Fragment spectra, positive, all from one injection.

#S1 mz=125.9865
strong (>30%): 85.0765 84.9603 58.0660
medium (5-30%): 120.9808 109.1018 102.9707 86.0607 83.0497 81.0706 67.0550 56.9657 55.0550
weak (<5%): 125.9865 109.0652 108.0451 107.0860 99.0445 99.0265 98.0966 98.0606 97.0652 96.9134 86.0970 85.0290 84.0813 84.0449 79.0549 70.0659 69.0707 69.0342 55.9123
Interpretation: Unknown. Elutes at 111 s.

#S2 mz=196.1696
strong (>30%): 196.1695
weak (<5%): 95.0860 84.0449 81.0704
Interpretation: The ion is C12H22NO+. Elutes at 119 s.
Peak formulas, by exact mass: 196.1695 C12H22NO+ precursor | 95.0860 C7H11+ loss of C5H11NO | 84.0449 C4H6NO+ loss of C8H16 | 81.0704 C6H9+ loss of C6H13NO

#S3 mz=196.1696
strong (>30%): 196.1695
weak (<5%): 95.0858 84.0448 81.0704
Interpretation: The ion is C12H22NO+. Elutes at 100 s.
Peak formulas, by exact mass: 196.1695 C12H22NO+ precursor | 95.0858 C7H11+ loss of C5H11NO | 84.0448 C4H6NO+ loss of C8H16 | 81.0704 C6H9+ loss of C6H13NO

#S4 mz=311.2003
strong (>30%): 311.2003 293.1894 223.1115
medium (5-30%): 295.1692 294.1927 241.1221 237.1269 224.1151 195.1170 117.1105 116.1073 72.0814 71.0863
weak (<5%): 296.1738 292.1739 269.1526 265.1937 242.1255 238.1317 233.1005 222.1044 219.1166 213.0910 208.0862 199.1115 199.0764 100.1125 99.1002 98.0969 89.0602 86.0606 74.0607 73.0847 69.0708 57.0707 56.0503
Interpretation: [M+H]+ of C21H26O2: Cannabinol, CCCCCc1cc(O)c2c(c1)OC(C)(C)c1ccc(C)cc1-2, or an isomer much like it. Class: Benzopyrans. Elutes at 111 s.
Structure candidates for C21H26O2 [M+H]+, most likely first: Cannabinol, CCCCCc1cc(O)c2c(c1)OC(C)(C)c1ccc(C)cc1-2 (0.36) | Cannabinodiol, C=C(C)c1ccc(C)cc1-c1c(O)cc(CCCCC)cc1O (0.05) | 6,6,10-trimethyl-3-pentylbenzo[c]chromen-1-ol, CCCCCc1cc(O)c2c(c1)OC(C)(C)c1cccc(C)c1-2 (0.04) | other (0.55)
Peak formulas, by exact mass: 311.2003 C21H27O2+ precursor | 295.1692 C20H23O2+ loss of CH4 | 293.1894 C21H25O+ loss of H2O | 241.1221 C16H17O2+ loss of C5H10 | 237.1269 C17H17O+ loss of C4H10O | 223.1115 C16H15O+ loss of C5H12O | 213.0910 C14H13O2+ loss of C7H14 | 195.1170 C15H15+ loss of C6H12O2 | 71.0863 C5H11+

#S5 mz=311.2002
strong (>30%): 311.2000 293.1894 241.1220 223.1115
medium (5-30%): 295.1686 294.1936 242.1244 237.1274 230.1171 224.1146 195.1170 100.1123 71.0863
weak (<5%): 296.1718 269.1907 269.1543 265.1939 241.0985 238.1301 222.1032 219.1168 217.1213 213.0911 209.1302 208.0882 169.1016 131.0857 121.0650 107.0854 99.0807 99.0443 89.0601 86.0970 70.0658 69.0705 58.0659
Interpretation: [M+H]+ of C21H26O2: Cannabinol, CCCCCc1cc(O)c2c(c1)OC(C)(C)c1ccc(C)cc1-2, or an isomer much like it. Elutes at 120 s.
Structure candidates for C21H26O2 [M+H]+, most likely first: Cannabinol, CCCCCc1cc(O)c2c(c1)OC(C)(C)c1ccc(C)cc1-2 (0.36) | Cannabinodiol, C=C(C)c1ccc(C)cc1-c1c(O)cc(CCCCC)cc1O (0.05) | 6,6,10-trimethyl-3-pentylbenzo[c]chromen-1-ol, CCCCCc1cc(O)c2c(c1)OC(C)(C)c1cccc(C)c1-2 (0.04) | other (0.55)
Peak formulas, by exact mass: 311.2000 C21H27O2+ precursor | 295.1686 C20H23O2+ loss of CH4 | 293.1894 C21H25O+ loss of H2O | 241.1220 C16H17O2+ loss of C5H10 | 237.1274 C17H17O+ loss of C4H10O | 223.1115 C16H15O+ loss of C5H12O | 213.0911 C14H13O2+ loss of C7H14 | 195.1170 C15H15+ loss of C6H12O2 | 71.0863 C5H11+

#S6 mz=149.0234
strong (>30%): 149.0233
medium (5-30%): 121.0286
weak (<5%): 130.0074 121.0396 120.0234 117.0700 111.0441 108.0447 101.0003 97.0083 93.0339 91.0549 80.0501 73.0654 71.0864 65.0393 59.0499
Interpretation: The ion is C8H5O3+. May be an in-source fragment. Elutes at 103 s.
Peak formulas, by exact mass: 149.0233 C8H5O3+ precursor | 121.0286 C7H5O2+ loss of CO | 93.0339 C6H5O+ loss of C2O2 | 65.0393 C5H5+ loss of C3O3

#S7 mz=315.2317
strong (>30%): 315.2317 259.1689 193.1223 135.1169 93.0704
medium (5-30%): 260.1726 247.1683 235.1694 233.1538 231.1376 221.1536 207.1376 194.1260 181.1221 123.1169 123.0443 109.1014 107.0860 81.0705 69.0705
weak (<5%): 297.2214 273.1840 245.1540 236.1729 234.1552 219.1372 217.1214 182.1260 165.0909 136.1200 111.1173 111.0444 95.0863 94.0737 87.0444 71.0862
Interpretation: Likely formula C21H30O2 ([M+H]+, ion C21H31O2+). Elutes at 116 s.
Structure candidates for C21H30O2 [M+H]+, most likely first: delta9-Tetrahydrocannabinol, CCCCCc1cc(O)c2c(c1)OC(C)(C)C1CCC(C)=CC21 (0.21) | Cannabidiol, C=C(C)C1CCC(C)=CC1c1c(O)cc(CCCCC)cc1O (0.19) | Isotetrahydrocannabinol, C=C(C)C1CCC2(C)CC1c1c(O)cc(CCCCC)cc1O2 (0.04) | C=C(C)C1CCC=C(C)C1c1c(O)cc(CCCCC)cc1O (0.04) | CC=CC1CCC(C)=CC1c1c(O)cc(CCCCC)cc1O (0.04) | other (0.48)
Peak formulas, by exact mass: 315.2317 C21H31O2+ precursor | 297.2214 C21H29O+ loss of H2O | 259.1689 C17H23O2+ loss of C4H8 | 235.1694 C15H23O2+ loss of C6H8 | 233.1538 C15H21O2+ loss of C6H10 | 231.1376 C15H19O2+ loss of C6H12 | 221.1536 C14H21O2+ loss of C7H10 | 207.1376 C13H19O2+ loss of C8H12 | 193.1223 C12H17O2+ loss of C9H14 | 181.1221 C11H17O2+ loss of C10H14 | 135.1169 C10H15+ loss of C11H16O2 | 123.1169 C9H15+ loss of C12H16O2 | 123.0443 C7H7O2+ loss of C14H24 | 109.1014 C8H13+ | 107.0860 C8H11+ | 93.0704 C7H9+ | 81.0705 C6H9+ | 69.0705 C5H9+

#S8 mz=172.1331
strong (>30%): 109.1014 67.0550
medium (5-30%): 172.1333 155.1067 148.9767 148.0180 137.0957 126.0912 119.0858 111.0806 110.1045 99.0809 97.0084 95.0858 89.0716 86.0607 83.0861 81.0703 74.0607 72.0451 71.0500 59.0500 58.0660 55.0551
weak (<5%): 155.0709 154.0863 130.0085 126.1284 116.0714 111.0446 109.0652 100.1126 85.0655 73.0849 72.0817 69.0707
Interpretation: The ion is C9H18NO2+. Elutes at 128 s.
Peak formulas, by exact mass: 172.1333 C9H18NO2+ precursor | 155.1067 C9H15O2+ loss of NH3 | 137.0957 C9H13O+ loss of H2O + NH3 | 119.0858 C9H11+ loss of 2 H2O + NH3 | 111.0806 C7H11O+ loss of C2H7NO | 109.1014 C8H13+ loss of CH5NO2 | 99.0809 C6H11O+ loss of C3H7NO | 95.0858 C7H11+ loss of C2H7NO2 | 85.0655 C5H9O+ loss of C4H9NO | 83.0861 C6H11+ loss of C3H7NO2 | 81.0703 C6H9+ loss of C3H9NO2 | 71.0500 C4H7O+ loss of C5H11NO | 67.0550 C5H7+ loss of C4H11NO2 | 59.0500 C3H7O+ loss of C6H11NO | 55.0551 C4H7+ loss of C5H11NO2

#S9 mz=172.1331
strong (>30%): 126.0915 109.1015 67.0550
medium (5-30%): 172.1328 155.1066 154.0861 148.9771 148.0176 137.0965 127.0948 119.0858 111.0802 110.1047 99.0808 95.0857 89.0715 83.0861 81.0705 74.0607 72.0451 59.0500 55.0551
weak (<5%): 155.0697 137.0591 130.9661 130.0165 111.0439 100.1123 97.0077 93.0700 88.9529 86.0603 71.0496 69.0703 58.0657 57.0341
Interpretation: The ion is C9H18NO2+. Elutes at 118 s.
Peak formulas, by exact mass: 172.1328 C9H18NO2+ precursor | 155.1066 C9H15O2+ loss of NH3 | 137.0965 C9H13O+ loss of H2O + NH3 | 119.0858 C9H11+ loss of 2 H2O + NH3 | 111.0802 C7H11O+ loss of C2H7NO | 109.1015 C8H13+ loss of CH5NO2 | 99.0808 C6H11O+ loss of C3H7NO | 95.0857 C7H11+ loss of C2H7NO2 | 93.0700 C7H9+ loss of C2H9NO2 | 83.0861 C6H11+ loss of C3H7NO2 | 81.0705 C6H9+ loss of C3H9NO2 | 71.0496 C4H7O+ loss of C5H11NO | 67.0550 C5H7+ loss of C4H11NO2 | 59.0500 C3H7O+ loss of C6H11NO | 55.0551 C4H7+ loss of C5H11NO2

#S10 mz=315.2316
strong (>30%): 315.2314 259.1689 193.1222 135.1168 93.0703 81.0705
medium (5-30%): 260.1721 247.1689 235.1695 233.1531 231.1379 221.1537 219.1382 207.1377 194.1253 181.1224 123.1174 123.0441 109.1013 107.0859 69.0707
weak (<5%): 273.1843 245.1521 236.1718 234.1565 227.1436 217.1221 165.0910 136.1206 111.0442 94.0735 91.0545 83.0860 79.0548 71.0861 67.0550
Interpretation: Likely formula C21H30O2 ([M+H]+, ion C21H31O2+). Elutes at 107 s.
Structure candidates for C21H30O2 [M+H]+, most likely first: delta9-Tetrahydrocannabinol, CCCCCc1cc(O)c2c(c1)OC(C)(C)C1CCC(C)=CC21 (0.21) | Cannabidiol, C=C(C)C1CCC(C)=CC1c1c(O)cc(CCCCC)cc1O (0.19) | Isotetrahydrocannabinol, C=C(C)C1CCC2(C)CC1c1c(O)cc(CCCCC)cc1O2 (0.04) | C=C(C)C1CCC=C(C)C1c1c(O)cc(CCCCC)cc1O (0.04) | CC=CC1CCC(C)=CC1c1c(O)cc(CCCCC)cc1O (0.04) | other (0.48)
Peak formulas, by exact mass: 315.2314 C21H31O2+ precursor | 259.1689 C17H23O2+ loss of C4H8 | 247.1689 C16H23O2+ loss of C5H8 | 235.1695 C15H23O2+ loss of C6H8 | 233.1531 C15H21O2+ loss of C6H10 | 231.1379 C15H19O2+ loss of C6H12 | 221.1537 C14H21O2+ loss of C7H10 | 219.1382 C14H19O2+ loss of C7H12 | 207.1377 C13H19O2+ loss of C8H12 | 193.1222 C12H17O2+ loss of C9H14 | 181.1224 C11H17O2+ loss of C10H14 | 135.1168 C10H15+ loss of C11H16O2 | 123.1174 C9H15+ loss of C12H16O2 | 123.0441 C7H7O2+ loss of C14H24 | 109.1013 C8H13+ | 107.0859 C8H11+ | 93.0703 C7H9+ | 81.0705 C6H9+ | 69.0707 C5H9+

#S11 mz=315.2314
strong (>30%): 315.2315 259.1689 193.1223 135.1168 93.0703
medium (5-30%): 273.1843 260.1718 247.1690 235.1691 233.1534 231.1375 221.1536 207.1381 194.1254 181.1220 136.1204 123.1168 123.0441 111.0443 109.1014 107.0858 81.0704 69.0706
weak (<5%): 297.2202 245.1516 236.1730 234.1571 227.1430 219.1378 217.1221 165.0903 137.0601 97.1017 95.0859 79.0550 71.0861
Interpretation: Likely formula C21H30O2 ([M+H]+, ion C21H31O2+). Elutes at 126 s.
Structure candidates for C21H30O2 [M+H]+, most likely first: delta9-Tetrahydrocannabinol, CCCCCc1cc(O)c2c(c1)OC(C)(C)C1CCC(C)=CC21 (0.21) | Cannabidiol, C=C(C)C1CCC(C)=CC1c1c(O)cc(CCCCC)cc1O (0.19) | Isotetrahydrocannabinol, C=C(C)C1CCC2(C)CC1c1c(O)cc(CCCCC)cc1O2 (0.04) | C=C(C)C1CCC=C(C)C1c1c(O)cc(CCCCC)cc1O (0.04) | CC=CC1CCC(C)=CC1c1c(O)cc(CCCCC)cc1O (0.04) | other (0.48)
Peak formulas, by exact mass: 315.2315 C21H31O2+ precursor | 273.1843 C18H25O2+ loss of C3H6 | 259.1689 C17H23O2+ loss of C4H8 | 247.1690 C16H23O2+ loss of C5H8 | 235.1691 C15H23O2+ loss of C6H8 | 233.1534 C15H21O2+ loss of C6H10 | 231.1375 C15H19O2+ loss of C6H12 | 221.1536 C14H21O2+ loss of C7H10 | 207.1381 C13H19O2+ loss of C8H12 | 193.1223 C12H17O2+ loss of C9H14 | 181.1220 C11H17O2+ loss of C10H14 | 135.1168 C10H15+ loss of C11H16O2 | 123.1168 C9H15+ loss of C12H16O2 | 123.0441 C7H7O2+ loss of C14H24 | 111.0443 C6H7O2+ | 109.1014 C8H13+ | 107.0858 C8H11+ | 93.0703 C7H9+ | 81.0704 C6H9+ | 69.0706 C5H9+

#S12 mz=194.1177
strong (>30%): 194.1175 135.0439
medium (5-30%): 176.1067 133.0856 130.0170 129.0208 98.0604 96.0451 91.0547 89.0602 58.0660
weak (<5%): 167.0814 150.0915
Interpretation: The ion is C11H16NO2+. Elutes at 105 s.
Peak formulas, by exact mass: 194.1175 C11H16NO2+ precursor | 176.1067 C11H14NO+ loss of H2O | 150.0915 C9H12NO+ loss of C2H4O | 135.0439 C8H7O2+ loss of C3H9N | 98.0604 C5H8NO+ loss of C6H8O | 96.0451 C5H6NO+ loss of C6H10O | 91.0547 C7H7+ loss of C4H9NO2 | 58.0660 C3H8N+ loss of C8H8O2

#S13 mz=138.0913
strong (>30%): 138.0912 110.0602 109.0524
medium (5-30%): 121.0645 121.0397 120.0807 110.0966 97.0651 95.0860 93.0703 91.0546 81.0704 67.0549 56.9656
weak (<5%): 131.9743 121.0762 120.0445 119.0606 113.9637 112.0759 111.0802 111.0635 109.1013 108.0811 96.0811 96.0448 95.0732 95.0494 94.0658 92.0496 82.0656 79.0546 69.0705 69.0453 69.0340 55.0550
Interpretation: The ion is C8H12NO+. Elutes at 101 s.
Peak formulas, by exact mass: 138.0912 C8H12NO+ precursor | 121.0645 C8H9O+ loss of NH3 | 120.0807 C8H10N+ loss of H2O | 110.0966 C7H12N+ loss of CO | 110.0602 C6H8NO+ loss of C2H4 | 109.0524 C6H7NO+• | 97.0651 C6H9O+ loss of C2H3N | 96.0811 C6H10N+ loss of C2H2O | 96.0448 C5H6NO+ loss of C3H6 | 95.0860 C7H11+ loss of HNCO | 95.0494 C6H7O+ loss of C2H5N | 94.0658 C6H8N+ loss of C2H4O | 93.0703 C7H9+ loss of CH3NO | 91.0546 C7H7+ loss of CH5NO | 82.0656 C5H8N+ loss of C3H4O | 81.0704 C6H9+ loss of C2H3NO | 79.0546 C6H7+ loss of C2H5NO | 69.0705 C5H9+ loss of C3H3NO | 67.0549 C5H7+ loss of C3H5NO | 55.0550 C4H7+ loss of C4H5NO

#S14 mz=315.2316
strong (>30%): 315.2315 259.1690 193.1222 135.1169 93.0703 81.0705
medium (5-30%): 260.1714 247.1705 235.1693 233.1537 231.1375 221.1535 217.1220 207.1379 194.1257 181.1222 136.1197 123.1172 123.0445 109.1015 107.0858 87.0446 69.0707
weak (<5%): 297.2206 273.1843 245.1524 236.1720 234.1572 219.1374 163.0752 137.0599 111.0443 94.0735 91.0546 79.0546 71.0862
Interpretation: Likely formula C21H30O2 ([M+H]+, ion C21H31O2+). Elutes at 119 s.
Structure candidates for C21H30O2 [M+H]+, most likely first: delta9-Tetrahydrocannabinol, CCCCCc1cc(O)c2c(c1)OC(C)(C)C1CCC(C)=CC21 (0.21) | Cannabidiol, C=C(C)C1CCC(C)=CC1c1c(O)cc(CCCCC)cc1O (0.19) | Isotetrahydrocannabinol, C=C(C)C1CCC2(C)CC1c1c(O)cc(CCCCC)cc1O2 (0.04) | C=C(C)C1CCC=C(C)C1c1c(O)cc(CCCCC)cc1O (0.04) | CC=CC1CCC(C)=CC1c1c(O)cc(CCCCC)cc1O (0.04) | other (0.48)
Peak formulas, by exact mass: 315.2315 C21H31O2+ precursor | 273.1843 C18H25O2+ loss of C3H6 | 259.1690 C17H23O2+ loss of C4H8 | 235.1693 C15H23O2+ loss of C6H8 | 233.1537 C15H21O2+ loss of C6H10 | 231.1375 C15H19O2+ loss of C6H12 | 221.1535 C14H21O2+ loss of C7H10 | 217.1220 C14H17O2+ loss of C7H14 | 207.1379 C13H19O2+ loss of C8H12 | 193.1222 C12H17O2+ loss of C9H14 | 181.1222 C11H17O2+ loss of C10H14 | 135.1169 C10H15+ loss of C11H16O2 | 123.1172 C9H15+ loss of C12H16O2 | 123.0445 C7H7O2+ loss of C14H24 | 111.0443 C6H7O2+ | 109.1015 C8H13+ | 107.0858 C8H11+ | 93.0703 C7H9+ | 87.0446 C4H7O2+ | 81.0705 C6H9+ | 71.0862 C5H11+ | 69.0707 C5H9+

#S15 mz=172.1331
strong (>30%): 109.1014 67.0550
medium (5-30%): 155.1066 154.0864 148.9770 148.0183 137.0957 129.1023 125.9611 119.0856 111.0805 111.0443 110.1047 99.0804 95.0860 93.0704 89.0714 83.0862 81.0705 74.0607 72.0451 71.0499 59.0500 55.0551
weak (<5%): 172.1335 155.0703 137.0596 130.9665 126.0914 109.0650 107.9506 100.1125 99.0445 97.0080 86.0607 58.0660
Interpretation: The ion is C9H18NO2+. Elutes at 100 s.
Peak formulas, by exact mass: 172.1335 C9H18NO2+ precursor | 155.1066 C9H15O2+ loss of NH3 | 137.0957 C9H13O+ loss of H2O + NH3 | 119.0856 C9H11+ loss of 2 H2O + NH3 | 111.0805 C7H11O+ loss of C2H7NO | 109.1014 C8H13+ loss of CH5NO2 | 99.0804 C6H11O+ loss of C3H7NO | 95.0860 C7H11+ loss of C2H7NO2 | 93.0704 C7H9+ loss of C2H9NO2 | 83.0862 C6H11+ loss of C3H7NO2 | 81.0705 C6H9+ loss of C3H9NO2 | 71.0499 C4H7O+ loss of C5H11NO | 67.0550 C5H7+ loss of C4H11NO2 | 59.0500 C3H7O+ loss of C6H11NO | 55.0551 C4H7+ loss of C5H11NO2

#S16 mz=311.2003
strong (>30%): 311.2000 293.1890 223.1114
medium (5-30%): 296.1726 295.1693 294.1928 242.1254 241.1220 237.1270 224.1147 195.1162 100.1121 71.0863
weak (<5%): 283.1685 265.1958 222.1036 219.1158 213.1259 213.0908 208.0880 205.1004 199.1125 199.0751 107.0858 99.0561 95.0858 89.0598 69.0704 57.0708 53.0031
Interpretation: [M+H]+ of C21H26O2: Cannabinol, CCCCCc1cc(O)c2c(c1)OC(C)(C)c1ccc(C)cc1-2, or an isomer much like it. Class: Benzopyrans. Elutes at 101 s.
Structure candidates for C21H26O2 [M+H]+, most likely first: Cannabinol, CCCCCc1cc(O)c2c(c1)OC(C)(C)c1ccc(C)cc1-2 (0.37) | Cannabinodiol, C=C(C)c1ccc(C)cc1-c1c(O)cc(CCCCC)cc1O (0.05) | 6,6,10-trimethyl-3-pentylbenzo[c]chromen-1-ol, CCCCCc1cc(O)c2c(c1)OC(C)(C)c1cccc(C)c1-2 (0.04) | other (0.54)
Peak formulas, by exact mass: 311.2000 C21H27O2+ precursor | 295.1693 C20H23O2+ loss of CH4 | 241.1220 C16H17O2+ loss of C5H10 | 237.1270 C17H17O+ loss of C4H10O | 223.1114 C16H15O+ loss of C5H12O | 213.0908 C14H13O2+ loss of C7H14 | 195.1162 C15H15+ loss of C6H12O2 | 71.0863 C5H11+

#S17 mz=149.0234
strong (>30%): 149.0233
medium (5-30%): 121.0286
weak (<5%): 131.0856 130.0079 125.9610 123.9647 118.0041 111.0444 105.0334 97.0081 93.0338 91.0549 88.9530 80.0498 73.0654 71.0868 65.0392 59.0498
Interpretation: The ion is C8H5O3+. May be an in-source fragment. Elutes at 113 s.
Peak formulas, by exact mass: 149.0233 C8H5O3+ precursor | 121.0286 C7H5O2+ loss of CO | 93.0338 C6H5O+ loss of C2O2 | 65.0392 C5H5+ loss of C3O3

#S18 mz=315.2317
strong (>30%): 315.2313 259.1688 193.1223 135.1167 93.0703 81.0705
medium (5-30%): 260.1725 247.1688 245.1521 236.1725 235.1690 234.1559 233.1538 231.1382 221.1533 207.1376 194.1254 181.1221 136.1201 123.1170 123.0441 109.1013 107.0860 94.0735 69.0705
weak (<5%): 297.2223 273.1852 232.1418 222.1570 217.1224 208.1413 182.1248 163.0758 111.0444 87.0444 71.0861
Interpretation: Likely formula C21H30O2 ([M+H]+, ion C21H31O2+). Elutes at 110 s.
Structure candidates for C21H30O2 [M+H]+, most likely first: delta9-Tetrahydrocannabinol, CCCCCc1cc(O)c2c(c1)OC(C)(C)C1CCC(C)=CC21 (0.21) | Cannabidiol, C=C(C)C1CCC(C)=CC1c1c(O)cc(CCCCC)cc1O (0.19) | Isotetrahydrocannabinol, C=C(C)C1CCC2(C)CC1c1c(O)cc(CCCCC)cc1O2 (0.04) | C=C(C)C1CCC=C(C)C1c1c(O)cc(CCCCC)cc1O (0.04) | CC=CC1CCC(C)=CC1c1c(O)cc(CCCCC)cc1O (0.04) | other (0.48)
Peak formulas, by exact mass: 315.2313 C21H31O2+ precursor | 259.1688 C17H23O2+ loss of C4H8 | 247.1688 C16H23O2+ loss of C5H8 | 235.1690 C15H23O2+ loss of C6H8 | 233.1538 C15H21O2+ loss of C6H10 | 231.1382 C15H19O2+ loss of C6H12 | 221.1533 C14H21O2+ loss of C7H10 | 207.1376 C13H19O2+ loss of C8H12 | 193.1223 C12H17O2+ loss of C9H14 | 181.1221 C11H17O2+ loss of C10H14 | 135.1167 C10H15+ loss of C11H16O2 | 123.1170 C9H15+ loss of C12H16O2 | 123.0441 C7H7O2+ loss of C14H24 | 109.1013 C8H13+ | 107.0860 C8H11+ | 93.0703 C7H9+ | 81.0705 C6H9+ | 69.0705 C5H9+

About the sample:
Organism listed for the study: Water
Study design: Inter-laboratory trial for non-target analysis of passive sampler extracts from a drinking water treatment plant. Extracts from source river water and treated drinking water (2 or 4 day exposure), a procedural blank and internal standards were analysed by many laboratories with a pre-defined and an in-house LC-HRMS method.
Material: river water passive sampler extract
Method: in-house method, reversed-phase LC-HRMS
